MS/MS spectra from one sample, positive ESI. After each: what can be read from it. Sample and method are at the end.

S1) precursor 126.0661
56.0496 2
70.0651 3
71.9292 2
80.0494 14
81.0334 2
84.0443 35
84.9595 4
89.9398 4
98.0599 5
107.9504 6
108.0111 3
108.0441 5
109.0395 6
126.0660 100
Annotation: Ion C5H8N3O+, likely [M+H]+ of C5H7N3O; structure open. Estimated probability 0.99. RT 2.1 min.
Peaks:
- m/z 56.0496 C3H6N+ (loss of C2H2N2O)
- m/z 70.0651 C4H8N+ (loss of CN2O)
- m/z 84.0443 C4H6NO+ (loss of CH2N2)
- m/z 109.0395 C5H5N2O+ (loss of NH3)
- m/z 126.0660 C5H8N3O+ precursor

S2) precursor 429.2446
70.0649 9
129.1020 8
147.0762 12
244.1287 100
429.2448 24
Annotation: Ion C18H33N6O6+, likely [M+H]+ of C18H32N6O6; structure open. Estimated probability 1.00. RT 2.4 min.
Peaks:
- m/z 70.0649 C4H8N+
- m/z 129.1020 C6H13N2O+
- m/z 147.0762 C5H11N2O3+
- m/z 244.1287 C10H18N3O4+ (loss of C8H15N3O2)
- m/z 429.2448 C18H33N6O6+ precursor
Ranked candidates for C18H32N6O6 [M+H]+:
- NCCCCC(NC(=O)CN)C(=O)N1CCCC1C(=O)NC(CCC(N)=O)C(=O)O (in silico) 20%
- something else 80%

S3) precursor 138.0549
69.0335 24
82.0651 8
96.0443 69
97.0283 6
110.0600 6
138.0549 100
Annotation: The ion is C7H8NO2+. May be an in-source fragment. Estimated probability 1.00. RT 1.9 min.
Peaks:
- m/z 69.0335 C4H5O+ (loss of C3H3NO)
- m/z 82.0651 C5H8N+ (loss of C2O2)
- m/z 96.0443 C5H6NO+ (loss of C2H2O)
- m/z 97.0283 C5H5O2+ (loss of C2H3N)
- m/z 110.0600 C6H8NO+ (loss of CO)
- m/z 138.0549 C7H8NO2+ precursor

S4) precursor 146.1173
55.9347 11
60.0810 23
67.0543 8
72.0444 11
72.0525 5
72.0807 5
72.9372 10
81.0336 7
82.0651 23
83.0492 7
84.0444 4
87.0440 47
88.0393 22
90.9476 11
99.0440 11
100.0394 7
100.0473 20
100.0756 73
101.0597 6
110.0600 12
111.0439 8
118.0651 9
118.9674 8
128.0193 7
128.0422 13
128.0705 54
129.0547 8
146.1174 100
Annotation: The ion is C7H16NO2+. Estimated probability 0.98. RT 2.1 min.
Peaks:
- m/z 60.0810 C3H10N+ (loss of C4H6O2)
- m/z 67.0543 C5H7+ (loss of C2H9NO2)
- m/z 72.0444 C3H6NO+ (loss of C4H10O)
- m/z 72.0807 C4H10N+ (loss of C3H6O2)
- m/z 82.0651 C5H8N+ (loss of C2H8O2)
- m/z 83.0492 C5H7O+ (loss of C2H9NO)
- m/z 84.0444 C4H6NO+ (loss of C3H10O)
- m/z 87.0440 C4H7O2+ (loss of C3H9N)
- m/z 88.0393 C3H6NO2+ (loss of C4H10)
- m/z 100.0756 C5H10NO+ (loss of C2H6O)
- m/z 101.0597 C5H9O2+ (loss of C2H7N)
- m/z 146.1174 C7H16NO2+ precursor

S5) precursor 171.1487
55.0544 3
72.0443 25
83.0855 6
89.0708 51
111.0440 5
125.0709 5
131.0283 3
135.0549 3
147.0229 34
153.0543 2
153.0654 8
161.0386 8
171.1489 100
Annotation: Ion C9H19N2O+, likely [M+H]+ of C9H18N2O; structure open. Estimated probability 0.96. RT 2.3 min.
Peaks:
- m/z 55.0544 C4H7+ (loss of C5H12N2O)
- m/z 72.0443 C3H6NO+ (loss of C6H13N)
- m/z 83.0855 C6H11+ (loss of C3H8N2O)
- m/z 89.0708 C3H9N2O+ (loss of C6H10)
- m/z 171.1489 C9H19N2O+ precursor
Ranked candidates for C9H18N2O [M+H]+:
- 3-Cyclohexyl-1,1-dimethylurea, CN(C)C(=O)NC1CCCCC1 10%
- something else 90%

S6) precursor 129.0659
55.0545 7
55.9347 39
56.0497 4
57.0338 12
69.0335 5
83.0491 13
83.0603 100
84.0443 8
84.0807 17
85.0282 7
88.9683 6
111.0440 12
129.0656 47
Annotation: The ion is C5H9N2O2+. Likely class: Carboxylic acids and derivatives. Estimated probability 1.00. RT 1.9 min.
Peaks:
- m/z 55.0545 C4H7+ (loss of CH2N2O2)
- m/z 56.0497 C3H6N+ (loss of C2H3NO2)
- m/z 57.0338 C3H5O+ (loss of C2H4N2O)
- m/z 69.0335 C4H5O+ (loss of CH4N2O)
- m/z 83.0603 C4H7N2+ (loss of CH2O2)
- m/z 84.0443 C4H6NO+ (loss of CH3NO)
- m/z 85.0282 C4H5O2+ (loss of CH4N2)
- m/z 129.0656 C5H9N2O2+ precursor
Ranked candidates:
- Glutamine, NC(=O)CCC(N)C(=O)O as [M+H-H2O]+ 30%
- 2-Amino-4-cyanobutanoic acid, N#CCCC(N)C(=O)O as [M+H]+ 17%
- 5-amino-3,4-dihydro-2H-pyrrole-2-carboxylic acid, NC1=NC(C(=O)O)CC1 as [M+H]+ 6%
- something else 47%

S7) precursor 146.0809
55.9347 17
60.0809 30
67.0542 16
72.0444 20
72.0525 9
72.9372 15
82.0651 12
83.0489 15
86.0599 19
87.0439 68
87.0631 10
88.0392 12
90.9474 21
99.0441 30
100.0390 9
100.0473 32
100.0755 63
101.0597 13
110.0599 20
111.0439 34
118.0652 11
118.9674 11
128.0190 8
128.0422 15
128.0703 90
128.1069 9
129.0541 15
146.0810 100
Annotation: The ion is C6H12NO3+. Estimated probability 1.00. RT 2.2 min.
Peaks:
- m/z 60.0809 C3H10N+ (loss of C3H2O3)
- m/z 67.0542 C5H7+ (loss of CH5NO3)
- m/z 72.0444 C3H6NO+ (loss of C3H6O2)
- m/z 82.0651 C5H8N+ (loss of CH2O2 + H2O)
- m/z 83.0489 C5H7O+ (loss of CH5NO2)
- m/z 86.0599 C4H8NO+ (loss of C2H4O2)
- m/z 87.0439 C4H7O2+ (loss of C2H5NO)
- m/z 88.0392 C3H6NO2+ (loss of C3H6O)
- m/z 99.0441 C5H7O2+ (loss of CH5NO)
- m/z 100.0390 C4H6NO2+ (loss of C2H6O)
- m/z 100.0755 C5H10NO+ (loss of CH2O2)
- m/z 101.0597 C5H9O2+ (loss of CH3NO)
- m/z 110.0599 C6H8NO+ (loss of 2 H2O)
- m/z 111.0439 C6H7O2+ (loss of H2O + NH3)
- m/z 128.0703 C6H10NO2+ (loss of H2O)
- m/z 129.0541 C6H9O3+ (loss of NH3)
- m/z 146.0810 C6H12NO3+ precursor

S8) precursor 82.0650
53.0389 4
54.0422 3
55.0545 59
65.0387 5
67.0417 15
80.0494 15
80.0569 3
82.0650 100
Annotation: The ion is C5H8N+. May be an in-source fragment. Estimated probability 0.98. RT 2.2 min.
Peaks:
- m/z 53.0389 C4H5+ (loss of CH3N)
- m/z 55.0545 C4H7+ (loss of HCN)
- m/z 65.0387 C5H5+ (loss of NH3)
- m/z 82.0650 C5H8N+ precursor

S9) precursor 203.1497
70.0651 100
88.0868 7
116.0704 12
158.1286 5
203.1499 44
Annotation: Best structure, with high confidence: Symmetric dimethylarginine, CN=C(NC)NCCCC(N)C(=O)O (C8H18N4O2, [M+H]+). Likely class: Carboxylic acids and derivatives. Estimated probability 0.92. RT 2.0 min.
Peaks:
- m/z 70.0651 C4H8N+ (loss of C4H11N3O2)
- m/z 88.0868 C3H10N3+ (loss of C5H9NO2)
- m/z 116.0704 C5H10NO2+ (*CCCC(N)C(=O)O)
- m/z 158.1286 C7H16N3O+ (loss of CH3NO)
- m/z 203.1499 C8H19N4O2+ precursor
Ranked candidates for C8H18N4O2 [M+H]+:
- Symmetric dimethylarginine, CN=C(NC)NCCCC(N)C(=O)O 92%
- something else 8%

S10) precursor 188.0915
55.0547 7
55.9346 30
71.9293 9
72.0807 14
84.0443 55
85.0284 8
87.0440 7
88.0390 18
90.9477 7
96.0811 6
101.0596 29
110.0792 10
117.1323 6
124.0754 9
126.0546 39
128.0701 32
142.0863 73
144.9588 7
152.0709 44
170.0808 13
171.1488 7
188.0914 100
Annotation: Ion C8H14NO4+, likely [M+H]+ of C8H13NO4; structure open. Likely class: Carboxylic acids and derivatives. Estimated probability 0.73. RT 2.2 min.
Peaks:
- m/z 55.0547 C4H7+ (loss of C4H7NO4)
- m/z 72.0807 C4H10N+ (loss of C4H4O4)
- m/z 84.0443 C4H6NO+ (loss of C4H8O3)
- m/z 85.0284 C4H5O2+ (loss of C4H9NO2)
- m/z 87.0440 C4H7O2+ (loss of C4H7NO2)
- m/z 88.0390 C3H6NO2+ (loss of C5H8O2)
- m/z 96.0811 C6H10N+ (loss of C2H4O4)
- m/z 101.0596 C5H9O2+ (loss of C3H5NO2)
- m/z 124.0754 C7H10NO+ (loss of CH2O2 + H2O)
- m/z 126.0546 C6H8NO2+ (loss of C2H6O2)
- m/z 128.0701 C6H10NO2+ (loss of C2H4O2)
- m/z 142.0863 C7H12NO2+ (loss of CH2O2)
- m/z 152.0709 C8H10NO2+ (loss of 2 H2O)
- m/z 170.0808 C8H12NO3+ (loss of H2O)
- m/z 188.0914 C8H14NO4+ precursor

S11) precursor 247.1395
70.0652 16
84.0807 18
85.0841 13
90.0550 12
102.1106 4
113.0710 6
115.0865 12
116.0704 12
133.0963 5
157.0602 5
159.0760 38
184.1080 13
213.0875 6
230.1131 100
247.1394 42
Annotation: Ion C9H19N4O4+, likely [M+H]+ of C9H18N4O4; structure open. Likely class: Carboxylic acids and derivatives. Estimated probability 0.84. RT 2.0 min.
Peaks:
- m/z 70.0652 C4H8N+ (loss of C5H11N3O4)
- m/z 84.0807 C5H10N+ (loss of C4H9N3O4)
- m/z 90.0550 C3H8NO2+ (loss of C6H11N3O2)
- m/z 113.0710 C5H9N2O+ (loss of C4H10N2O3)
- m/z 115.0865 C5H11N2O+ (loss of C4H8N2O3)
- m/z 116.0704 C5H10NO2+ (loss of C4H9N3O2)
- m/z 133.0963 C5H13N2O2+ (loss of C4H6N2O2)
- m/z 157.0602 C6H9N2O3+ (loss of C3H10N2O)
- m/z 159.0760 C6H11N2O3+ (loss of C3H8N2O)
- m/z 184.1080 C8H14N3O2+ (loss of CH5NO2)
- m/z 230.1131 C9H16N3O4+ (loss of NH3)
- m/z 247.1394 C9H19N4O4+ precursor

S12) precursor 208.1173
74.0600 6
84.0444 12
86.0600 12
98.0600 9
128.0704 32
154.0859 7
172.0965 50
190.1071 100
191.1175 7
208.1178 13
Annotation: Ion C8H18NO5+, likely [M+H]+ of C8H17NO5; structure open. Estimated probability 0.98. RT 2.0 min.
Peaks:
- m/z 74.0600 C3H8NO+ (loss of C5H10O4)
- m/z 84.0444 C4H6NO+ (loss of C4H12O4)
- m/z 86.0600 C4H8NO+ (loss of C4H10O4)
- m/z 98.0600 C5H8NO+ (loss of C3H10O4)
- m/z 128.0704 C6H10NO2+ (loss of C2H8O3)
- m/z 154.0859 C8H12NO2+ (loss of 3 H2O)
- m/z 172.0965 C8H14NO3+ (loss of 2 H2O)
- m/z 190.1071 C8H16NO4+ (loss of H2O)
- m/z 208.1178 C8H18NO5+ precursor

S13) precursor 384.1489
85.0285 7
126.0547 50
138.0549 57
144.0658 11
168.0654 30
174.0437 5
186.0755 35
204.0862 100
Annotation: Gal.beta.1-4GlcNAc, CC(=O)NC1C(O)OC(CO)C(OC2OC(CO)C(O)C(O)C2O)C1O or a close isomer (C14H25NO11, [M+H]+). Estimated probability 0.99. RT 2.3 min.
Peaks:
- m/z 85.0285 C4H5O2+
- m/z 126.0547 C6H8NO2+
- m/z 138.0549 C7H8NO2+
- m/z 144.0658 C6H10NO3+
- m/z 168.0654 C8H10NO3+
- m/z 186.0755 C8H12NO4+ (loss of C6H14O7)
- m/z 204.0862 C8H14NO5+ (loss of C6H12O6)
Ranked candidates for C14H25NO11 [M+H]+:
- Gal.beta.1-4GlcNAc, CC(=O)NC1C(O)OC(CO)C(OC2OC(CO)C(O)C(O)C2O)C1O 27%
- Glycan Lacto-N-biose, CC(=O)NC1C(O)OC(CO)C(O)C1OC1OC(CO)C(O)C(O)C1O 14%
- beta-Galp-(1->6)-GlcNAcp, CC(=O)NC1C(O)OC(COC2OC(CO)C(O)C(O)C2O)C(O)C1O 7%
- beta-GalpNAc-(1->2)-Galp, CC(=O)NC1C(OC2C(O)OC(CO)C(O)C2O)OC(CO)C(O)C1O 3%
- something else 49%

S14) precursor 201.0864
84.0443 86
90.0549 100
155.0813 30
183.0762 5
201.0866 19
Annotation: The ion is C8H13N2O4+. Likely class: Carboxylic acids and derivatives. Estimated probability 1.00. RT 2.0 min.
Peaks:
- m/z 84.0443 C4H6NO+ (loss of C4H7NO3)
- m/z 90.0549 C3H8NO2+ (loss of C5H5NO2)
- m/z 155.0813 C7H11N2O2+ (loss of CH2O2)
- m/z 183.0762 C8H11N2O3+ (loss of H2O)
- m/z 201.0866 C8H13N2O4+ precursor

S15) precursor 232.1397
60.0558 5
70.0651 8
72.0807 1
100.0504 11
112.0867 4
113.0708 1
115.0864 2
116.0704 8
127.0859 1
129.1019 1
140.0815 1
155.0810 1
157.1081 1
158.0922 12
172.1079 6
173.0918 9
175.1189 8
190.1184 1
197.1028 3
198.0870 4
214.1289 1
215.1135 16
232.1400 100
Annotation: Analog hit: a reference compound | CCC(=O)NC(CCCN=C(N)N)C(=O)O | [M+H]+ | delta +0.9952 | +N -CH. Likely C8H17N5O3, observed as [M+H]+. The formula is firmer than the structure. RT 1.9 min.
Peaks:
- m/z 70.0651 C4H8N+ (loss of C4H10N4O3)
- m/z 72.0807 C4H10N+ (loss of C4H8N4O3)
- m/z 112.0867 C5H10N3+ (loss of C3H8N2O3)
- m/z 113.0708 C5H9N2O+ (loss of C3H9N3O2)
- m/z 115.0864 C5H11N2O+ (loss of C3H7N3O2)
- m/z 116.0704 C5H10NO2+ (loss of C3H8N4O)
- m/z 127.0859 C6H11N2O+ (loss of C2H7N3O2)
- m/z 129.1019 C6H13N2O+ (loss of C2H5N3O2)
- m/z 155.0810 C7H11N2O2+ (loss of CH7N3O)
- m/z 157.1081 C6H13N4O+ (loss of C2H5NO2)
- m/z 158.0922 C6H12N3O2+ (loss of C2H6N2O)
- m/z 172.1079 C7H14N3O2+ (loss of CH4N2O)
- m/z 173.0918 C7H13N2O3+ (loss of CH5N3)
- m/z 175.1189 C6H15N4O2+ (loss of C2H3NO)
- m/z 190.1184 C7H16N3O3+ (loss of CH2N2)
- m/z 197.1028 C8H13N4O2+ (loss of H2O + NH3)
- m/z 214.1289 C8H16N5O2+ (loss of H2O)
- m/z 215.1135 C8H15N4O3+ (loss of NH3)
- m/z 232.1400 C8H18N5O3+ precursor

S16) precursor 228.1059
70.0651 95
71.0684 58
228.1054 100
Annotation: Unassigned. RT 2.4 min.

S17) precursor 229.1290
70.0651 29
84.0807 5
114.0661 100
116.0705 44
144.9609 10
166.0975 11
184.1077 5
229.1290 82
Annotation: Level 2: N(delta)-(5-Methyl-4-oxo-2-imidazolin-2-yl)ornithine | C9H16N4O3 | [M+H]+ | CC1N=C(NCCCC(N)C(=O)O)NC1=O The spectrum does not separate it from Cc1[nH]c(NCCCC(N)C(=O)O)nc1O. Compound class: Carboxylic acids and derivatives. RT 2.0 min.
Peaks:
- m/z 70.0651 C4H8N+ (loss of C5H9N3O3)
- m/z 114.0661 C4H8N3O+ (loss of C5H9NO2)
- m/z 116.0705 C5H10NO2+ (loss of C4H7N3O)
- m/z 166.0975 C8H12N3O+ (loss of CH5NO2)
- m/z 184.1077 C8H14N3O2+ (loss of CH3NO)
- m/z 229.1290 C9H17N4O3+ precursor

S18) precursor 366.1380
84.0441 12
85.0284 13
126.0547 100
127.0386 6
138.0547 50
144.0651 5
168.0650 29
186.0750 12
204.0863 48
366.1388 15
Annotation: Gal.beta.1-4GlcNAc, CC(=O)NC1C(O)OC(CO)C(OC2OC(CO)C(O)C(O)C2O)C1O or a close isomer (C14H25NO11, [M+H-H2O]+). Likely class: Organooxygen compounds. Estimated probability 0.97. RT 2.2 min.
Peaks:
- m/z 84.0441 C4H6NO+
- m/z 85.0284 C4H5O2+
- m/z 126.0547 C6H8NO2+
- m/z 127.0386 C6H7O3+
- m/z 138.0547 C7H8NO2+
- m/z 144.0651 C6H10NO3+
- m/z 168.0650 C8H10NO3+ (loss of C6H14O7)
- m/z 186.0750 C8H12NO4+ (loss of C6H12O6)
- m/z 204.0863 C8H14NO5+ (loss of C6H10O5)
- m/z 366.1388 C14H24NO10+ precursor
Ranked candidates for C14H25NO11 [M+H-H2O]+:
- Glycan Lacto-N-biose, CC(=O)NC1C(O)OC(CO)C(O)C1OC1OC(CO)C(O)C(O)C1O 6%
- Gal.beta.1-4GlcNAc, CC(=O)NC1C(O)OC(CO)C(OC2OC(CO)C(O)C(O)C2O)C1O 4%
- something else 90%

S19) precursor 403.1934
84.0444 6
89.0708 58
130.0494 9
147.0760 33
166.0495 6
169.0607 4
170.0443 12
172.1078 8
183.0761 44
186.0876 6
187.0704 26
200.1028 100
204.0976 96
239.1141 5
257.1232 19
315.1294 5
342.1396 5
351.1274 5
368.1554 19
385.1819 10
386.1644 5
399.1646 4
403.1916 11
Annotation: Ion C15H27N6O7+, likely [M+H]+ of C15H26N6O7; structure open. Likely class: Polypeptides. Estimated probability 1.00. RT 2.2 min.
Peaks:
- m/z 84.0444 C4H6NO+
- m/z 89.0708 C3H9N2O+
- m/z 130.0494 C5H8NO3+
- m/z 147.0760 C5H11N2O3+
- m/z 166.0495 C8H8NO3+
- m/z 169.0607 C7H9N2O3+
- m/z 170.0443 C7H8NO4+
- m/z 172.1078 C7H14N3O2+
- m/z 183.0761 C8H11N2O3+
- m/z 186.0876 C7H12N3O3+
- m/z 187.0704 C7H11N2O4+
- m/z 200.1028 C8H14N3O3+
- m/z 204.0976 C7H14N3O4+ (loss of C8H13N3O3)
- m/z 239.1141 C10H15N4O3+ (loss of C5H12N2O4)
- m/z 257.1232 C10H17N4O4+ (loss of C5H10N2O3)
- m/z 315.1294 C12H19N4O6+ (loss of C3H8N2O)
- m/z 342.1396 C13H20N5O6+ (loss of C2H7NO)
- m/z 368.1554 C15H22N5O6+ (loss of H2O + NH3)
- m/z 385.1819 C15H25N6O6+ (loss of H2O)
- m/z 403.1916 C15H27N6O7+ precursor
Ranked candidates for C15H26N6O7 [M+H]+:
- CC(N)C(=O)NC(CCC(N)=O)C(=O)NCC(=O)NC(CCC(N)=O)C(=O)O (in silico) 21%
- something else 79%

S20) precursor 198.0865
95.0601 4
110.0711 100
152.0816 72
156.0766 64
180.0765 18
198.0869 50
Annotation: [M+H]+, C8H11N3O3, CC(=O)NC(Cc1cnc[nH]1)C(=O)O, N-Acetylhistidine [level 2]. RT 2.2 min.
Peaks:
- m/z 95.0601 C5H7N2+ (loss of C3H5NO3)
- m/z 110.0711 C5H8N3+ histidine immonium
- m/z 152.0816 C7H10N3O+ (loss of CH2O2)
- m/z 156.0766 C6H10N3O2+ (loss of C2H2O)
- m/z 180.0765 C8H10N3O2+ (loss of H2O)
- m/z 198.0869 C8H12N3O3+ precursor

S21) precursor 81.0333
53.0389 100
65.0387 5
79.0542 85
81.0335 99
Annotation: The ion is C5H5O+. Estimated probability 0.97. RT 2.3 min.
Peaks:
- m/z 53.0389 C4H5+ (loss of CO)
- m/z 81.0335 C5H5O+ precursor

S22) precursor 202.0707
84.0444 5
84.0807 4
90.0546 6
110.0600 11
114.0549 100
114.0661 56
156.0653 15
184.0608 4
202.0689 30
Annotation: The ion is C8H12NO5+. Estimated probability 0.99. RT 2.0 min.
Peaks:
- m/z 84.0444 C4H6NO+ (loss of C4H6O4)
- m/z 84.0807 C5H10N+ (loss of C3H2O5)
- m/z 90.0546 C3H8NO2+ (loss of C5H4O3)
- m/z 110.0600 C6H8NO+ (loss of C2H4O4)
- m/z 114.0549 C5H8NO2+ (loss of C3H4O3)
- m/z 156.0653 C7H10NO3+ (loss of CH2O2)
- m/z 184.0608 C8H10NO4+ (loss of H2O)
- m/z 202.0689 C8H12NO5+ precursor
Ranked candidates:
- CC(=O)NC1C(=O)OC(CO)C(O)C1O as [M+H-H2O]+ 12%
- O=C1CN2CC(O)C(=O)C2C(O)C1O as [M+H]+ (in silico) 5%
- something else 83%

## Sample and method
Organism or sample type: Homo sapiens
Sample: material: saliva; method: LC-MS/MS positive, data-dependent MS2 setting IE2
Project: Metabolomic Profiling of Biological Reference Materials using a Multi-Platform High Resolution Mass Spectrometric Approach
